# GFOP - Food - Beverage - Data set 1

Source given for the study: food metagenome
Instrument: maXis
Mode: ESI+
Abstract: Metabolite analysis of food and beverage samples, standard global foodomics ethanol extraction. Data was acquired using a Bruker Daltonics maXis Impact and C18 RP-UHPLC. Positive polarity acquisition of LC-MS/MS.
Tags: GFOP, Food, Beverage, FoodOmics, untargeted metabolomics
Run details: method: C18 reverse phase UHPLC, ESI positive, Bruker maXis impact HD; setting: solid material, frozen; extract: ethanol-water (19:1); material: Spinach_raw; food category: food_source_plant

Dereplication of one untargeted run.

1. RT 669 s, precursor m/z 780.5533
Intense (>50%): 184.0733 [C5H15NO4P+]
Moderate (15-50%): 777.5479, 778.5457
Faint (<15%): 124.9989, 185.0768, 186.0800, 497.3086, 779.0410, 780.5517 [precursor]
Result: Level 3: PC 36:5 | C44H78NO8P | [M+H]+.

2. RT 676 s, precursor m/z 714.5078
Intense (>50%): 573.4894 [C37H65O4+]
Moderate (15-50%): 574.4913, 711.4300, 712.5002
Faint (<15%): 109.1004, 121.1026, 239.2389, 261.2210, 282.2793, 304.2616, 313.2721, 335.2563, 573.3810, 575.4976, 587.5078, 712.4332, 713.0038
Result: Lipid: PE 34:3 (C39H72NO8P, [M+H]+). Sum composition; the individual chains are not resolved.

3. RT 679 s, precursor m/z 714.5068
Intense (>50%): 573.4880 [C37H65O4+], 712.5045
Moderate (15-50%): 574.4903, 711.4296, 712.4365, 713.0036
Faint (<15%): 95.0863, 109.1007, 239.2392, 304.2627 [C20H34NO+], 313.2723, 335.2658, 336.2688, 573.3999, 575.4979, 576.5065
Result: Level 3: PE 34:3 | C39H72NO8P | [M+H]+. Only the total of carbons and double bonds is known.

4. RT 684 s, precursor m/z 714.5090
Intense (>50%): 573.4875 [C37H65O4+], 711.4357, 712.5002, 713.0018
Moderate (15-50%): 574.4885, 712.4310
Faint (<15%): 95.0886, 135.1156, 148.9949, 261.2198, 304.2580, 567.4406, 575.5050 [C37H67O4+], 576.5058, 589.4210 [C32H62O7P+]
Result: PE 34:3, C39H72NO8P, [M+H]+; phosphatidylethanolamine by its class-specific fragments.

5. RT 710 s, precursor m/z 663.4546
Intense (>50%): 495.2665 [C30H40O4P+], 551.3291 [C34H48O4P+]
Moderate (15-50%): 439.2025 [C26H32O4P+], 496.2701, 552.3325, 607.3920 [C38H56O4P+], 608.3955, 663.4549 [precursor]
Faint (<15%): 307.1127, 327.0837, 363.1700, 383.1416 [C22H24O4P+], 384.1436, 438.2875, 440.2059, 441.2103, 497.2729, 553.3329, 609.3994
Result: Neutral formula C42H63O4P ([M+H]+); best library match Tris(2,4-di-tert-butylphenyl)phosphate, SMILES CC(C)(C)c1ccc(OP(=O)(Oc2ccc(C(C)(C)C)cc2C(C)(C)C)Oc2ccc(C(C)(C)C)cc2C(C)(C)C)c(C(C)(C)C)c1.
